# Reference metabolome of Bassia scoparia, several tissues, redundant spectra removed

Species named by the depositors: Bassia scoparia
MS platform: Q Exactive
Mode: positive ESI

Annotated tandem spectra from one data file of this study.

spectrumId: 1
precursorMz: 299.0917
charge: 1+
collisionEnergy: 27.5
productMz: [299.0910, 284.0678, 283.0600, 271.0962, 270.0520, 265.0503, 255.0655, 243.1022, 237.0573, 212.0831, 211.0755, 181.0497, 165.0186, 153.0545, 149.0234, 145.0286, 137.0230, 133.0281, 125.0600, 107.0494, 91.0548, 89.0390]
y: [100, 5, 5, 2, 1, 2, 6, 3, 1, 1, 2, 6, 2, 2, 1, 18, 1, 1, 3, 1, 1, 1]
ann: ["C17H15O5+ (precursor)", "C16H12O5+•", "C16H11O5+ (CH4 lost)", "C16H15O4+ (CO lost)", null, "C16H9O4+ (CH6O lost)", "C15H11O4+ (C2H4O lost)", "C15H15O3+ (C2O2 lost)", null, null, "C14H11O2+ (C3H4O3 lost)", "C9H9O4+", "C8H5O4+", "C8H9O3+", "C8H5O3+", "C9H5O2+", "C7H5O3+", "C8H5O2+", "C7H9O2+", "C7H7O+", "C7H7+", "C7H5+"]
-> Ion C17H15O5+, likely [M+H]+ of C17H14O5; structure open. Estimated probability 0.98.

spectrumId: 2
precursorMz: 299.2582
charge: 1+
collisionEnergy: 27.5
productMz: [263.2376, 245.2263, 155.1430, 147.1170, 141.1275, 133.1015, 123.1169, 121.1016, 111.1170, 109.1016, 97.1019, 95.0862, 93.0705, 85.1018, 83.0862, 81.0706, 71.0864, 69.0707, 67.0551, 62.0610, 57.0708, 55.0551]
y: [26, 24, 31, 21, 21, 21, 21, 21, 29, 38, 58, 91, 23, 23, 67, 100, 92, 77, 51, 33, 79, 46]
ann: ["C18H31O+ (2 H2O lost)", "C18H29+ (3 H2O lost)", "C10H19O+", "C11H15+", "C9H17O+", "C10H13+", "C9H15+", "C9H13+", "C8H15+", "C8H13+", "C7H13+", "C7H11+", "C7H9+", "C6H13+", "C6H11+", "C6H9+", "C5H11+", "C5H9+", "C5H7+", null, "C4H9+", "C4H7+"]
-> Ion C18H35O3+, likely [M+H]+ of C18H34O3; structure open. Estimated probability 0.84.
Ranked candidates for C18H34O3 [M+H]+: 9-Oxooctadecanoic acid, CCCCCCCCCC(=O)CCCCCCCC(=O)O, p=0.46 | 10-Oxooctadecanoic acid, CCCCCCCCC(=O)CCCCCCCCC(=O)O, p=0.05 | FA 18:1+1O, CCCCCCCCC1OC1CCCCCCCC(=O)O, p=0.04 | not listed, p=0.45

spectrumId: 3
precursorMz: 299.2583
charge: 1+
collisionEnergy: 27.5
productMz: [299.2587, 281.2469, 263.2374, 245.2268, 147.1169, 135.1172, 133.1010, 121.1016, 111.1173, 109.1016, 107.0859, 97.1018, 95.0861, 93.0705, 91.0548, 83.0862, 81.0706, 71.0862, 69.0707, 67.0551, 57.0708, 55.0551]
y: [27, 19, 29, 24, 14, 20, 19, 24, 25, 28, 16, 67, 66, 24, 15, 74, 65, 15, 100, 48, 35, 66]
ann: ["C18H35O3+ (precursor)", null, "C18H31O+ (2 H2O lost)", "C18H29+ (3 H2O lost)", "C11H15+", "C10H15+", "C10H13+", "C9H13+", "C8H15+", "C8H13+", "C8H11+", "C7H13+", "C7H11+", "C7H9+", "C7H7+", "C6H11+", "C6H9+", "C5H11+", "C5H9+", "C5H7+", "C4H9+", "C4H7+"]
-> Composition C18H35O3+; not identified further. Estimated probability 1.00.

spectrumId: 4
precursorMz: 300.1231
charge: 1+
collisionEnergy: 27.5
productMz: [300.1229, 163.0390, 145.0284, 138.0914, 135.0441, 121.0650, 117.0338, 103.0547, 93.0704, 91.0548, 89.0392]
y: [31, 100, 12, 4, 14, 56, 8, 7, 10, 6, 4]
ann: ["C17H18NO4+ (precursor)", "C9H7O3+ caffeoyl acylium", "C9H5O2+", "C8H12NO+ from *NCCc1ccc(O)cc1", "C8H7O2+ from *C=Cc1ccc(O)c(O)c1", "C8H9O+ from *CCc1ccc(O)cc1", "C8H5O+", "C8H7+", "C7H9+", "C7H7+ benzyl/tropylium", "C7H5+"]
-> [M+H]+, C17H17NO4, O=C(C=Cc1ccc(O)c(O)c1)NCCc1ccc(O)cc1, n-trans-caffeoyltyramine [level 2] A positional isomer or stereoisomer could give the same spectrum.

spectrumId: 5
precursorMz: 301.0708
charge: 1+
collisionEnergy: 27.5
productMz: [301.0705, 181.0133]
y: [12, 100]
ann: ["C16H13O6+ (precursor)", "C8H5O5+"]
-> Composition C16H13O6+; not identified further. Estimated probability 0.99.

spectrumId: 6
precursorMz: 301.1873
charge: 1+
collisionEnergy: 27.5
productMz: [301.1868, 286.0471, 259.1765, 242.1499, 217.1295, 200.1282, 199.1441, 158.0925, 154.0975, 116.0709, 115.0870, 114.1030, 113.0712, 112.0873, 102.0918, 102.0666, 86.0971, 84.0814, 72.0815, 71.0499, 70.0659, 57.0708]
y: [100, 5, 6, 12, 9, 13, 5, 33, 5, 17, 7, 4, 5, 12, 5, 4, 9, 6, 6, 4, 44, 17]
ann: ["C13H25N4O4+ (precursor)", null, "C11H23N4O3+ (C2H2O lost)", "C11H20N3O3+ (C2H5NO lost)", "C8H17N4O3+ (C5H8O lost)", "C10H18NO3+", "C10H19N2O2+", "C6H12N3O2+", "C7H12N3O+", "C5H10NO2+", "C5H11N2O+", "C5H12N3+", "C5H9N2O+", "C5H10N3+", "C5H12NO+", "C3H8N3O+", "C5H12N+", "C5H10N+", "C4H10N+", "C4H7O+", "C4H8N+", "C4H9+"]
-> Ion C13H25N4O4+, likely [M+H]+ of C13H24N4O4; structure open. Estimated probability 0.95.

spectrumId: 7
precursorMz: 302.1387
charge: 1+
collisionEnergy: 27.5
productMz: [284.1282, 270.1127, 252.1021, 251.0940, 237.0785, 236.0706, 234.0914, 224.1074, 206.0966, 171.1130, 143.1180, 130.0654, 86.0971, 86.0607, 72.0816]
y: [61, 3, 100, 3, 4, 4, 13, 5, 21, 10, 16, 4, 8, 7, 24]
ann: ["C17H18NO3+ (H2O lost)", null, "C16H14NO2+ (CH6O2 lost)", null, null, null, "C16H12NO+ (CH8O3 lost)", "C15H14NO+ (C2H6O3 lost)", "C15H12N+ (C2H8O4 lost)", null, null, "C9H8N+", "C5H12N+", "C4H8NO+", "C4H10N+"]
-> Ion C17H20NO4+, likely [M+H]+ of C17H19NO4; structure open. Estimated probability 0.96.

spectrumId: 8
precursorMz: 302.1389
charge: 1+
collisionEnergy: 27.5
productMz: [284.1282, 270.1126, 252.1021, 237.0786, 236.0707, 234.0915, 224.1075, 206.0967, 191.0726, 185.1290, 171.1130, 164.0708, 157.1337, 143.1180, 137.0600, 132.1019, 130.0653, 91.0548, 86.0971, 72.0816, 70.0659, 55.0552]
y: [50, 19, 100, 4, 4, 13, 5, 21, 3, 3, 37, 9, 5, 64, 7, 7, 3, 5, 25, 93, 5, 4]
ann: ["C17H18NO3+ (H2O lost)", "C16H16NO3+ (CH4O lost)", "C16H14NO2+ (CH6O2 lost)", null, null, "C16H12NO+ (CH8O3 lost)", "C15H14NO+ (C2H6O3 lost)", "C15H12N+ (C2H8O4 lost)", null, null, null, "C9H10NO2+", null, null, "C8H9O2+", "C6H14NO2+", null, "C7H7+", "C5H12N+", "C4H10N+", "C4H8N+", null]
-> Ion C17H20NO4+, likely [M+H]+ of C17H19NO4; structure open. Estimated probability 0.96.

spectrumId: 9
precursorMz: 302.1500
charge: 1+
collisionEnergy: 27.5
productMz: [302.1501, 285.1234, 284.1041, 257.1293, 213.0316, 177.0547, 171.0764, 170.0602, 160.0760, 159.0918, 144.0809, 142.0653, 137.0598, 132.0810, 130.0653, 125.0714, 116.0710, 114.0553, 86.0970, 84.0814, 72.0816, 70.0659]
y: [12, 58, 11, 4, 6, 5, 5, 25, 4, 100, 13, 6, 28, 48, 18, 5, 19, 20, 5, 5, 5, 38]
ann: ["C16H20N3O3+ (precursor)", "C16H17N2O3+ (NH3 lost)", null, "C15H17N2O2+ (CH3NO lost)", null, null, null, "C11H8NO+", null, "C10H11N2+", "C10H10N+", null, null, "C9H10N+", null, null, null, null, null, null, null, null]
-> C16H19N3O3, [M+H]+: trp-pro or an isomer (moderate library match). NC(Cc1c[nH]c2ccccc12)C(=O)N1CCCC1C(=O)O

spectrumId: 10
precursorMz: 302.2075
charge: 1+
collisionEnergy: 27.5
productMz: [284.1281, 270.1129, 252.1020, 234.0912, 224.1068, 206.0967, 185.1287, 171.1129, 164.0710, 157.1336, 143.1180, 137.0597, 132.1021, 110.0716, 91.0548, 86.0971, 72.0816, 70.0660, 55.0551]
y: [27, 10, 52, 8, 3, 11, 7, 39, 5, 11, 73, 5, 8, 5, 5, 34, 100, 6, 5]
ann: [null, null, null, null, null, null, "C9H17N2O2+", "C8H15N2O2+", "C9H10NO2+", "C8H17N2O+", "C7H15N2O+", "C8H9O2+", "C6H14NO2+", "C5H8N3+", "C7H7+", "C5H12N+", "C4H10N+", "C4H8N+", "C4H7+"]
-> Ion C14H28N3O4+, likely [M+H]+ of C14H27N3O4; structure open. Estimated probability 0.94.
Ranked candidates for C14H27N3O4 [M+H]+: Ala-Val-Ile, CCC(C)C(NC(=O)C(NC(=O)C(C)N)C(C)C)C(=O)O, p=0.17 | Ala-Val-Leu, CC(C)CC(NC(=O)C(NC(=O)C(C)N)C(C)C)C(=O)O, p=0.12 | not listed, p=0.71

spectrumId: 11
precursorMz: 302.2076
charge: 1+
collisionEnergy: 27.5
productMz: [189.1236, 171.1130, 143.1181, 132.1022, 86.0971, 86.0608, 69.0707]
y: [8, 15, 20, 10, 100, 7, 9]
ann: ["C8H17N2O3+", "C8H15N2O2+", "C7H15N2O+", "C6H14NO2+", "C5H12N+", "C4H8NO+", "C5H9+"]
-> Ion C14H28N3O4+, likely [M+H]+ of C14H27N3O4; structure open. Estimated probability 0.98.
Ranked candidates for C14H27N3O4 [M+H]+: CC(C)CC(N)C(=O)NCC(=O)NC(CC(C)C)C(=O)O, p=0.13 | Leu-Gly-Ile, CCC(C)C(NC(=O)CNC(=O)C(N)CC(C)C)C(=O)O, p=0.08 | Ile-Gly-Leu, CCC(C)C(N)C(=O)NCC(=O)NC(CC(C)C)C(=O)O, p=0.07 | Ile-Gly-Ile, CCC(C)C(N)C(=O)NCC(=O)NC(C(=O)O)C(C)CC, p=0.05 | not listed, p=0.67

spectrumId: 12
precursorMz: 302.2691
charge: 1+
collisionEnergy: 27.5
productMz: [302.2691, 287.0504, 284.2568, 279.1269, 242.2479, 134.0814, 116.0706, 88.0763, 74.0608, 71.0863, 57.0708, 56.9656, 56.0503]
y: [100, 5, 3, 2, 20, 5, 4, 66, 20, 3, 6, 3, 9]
ann: ["C17H36NO3+ (precursor)", null, null, null, "C15H32NO+ (C2H4O2 lost)", "C5H12NO3+", "C5H10NO2+", "C4H10NO+", "C3H8NO+", "C5H11+", "C4H9+", null, "C3H6N+"]
-> Composition C17H36NO3+; not identified further. Estimated probability 1.00.
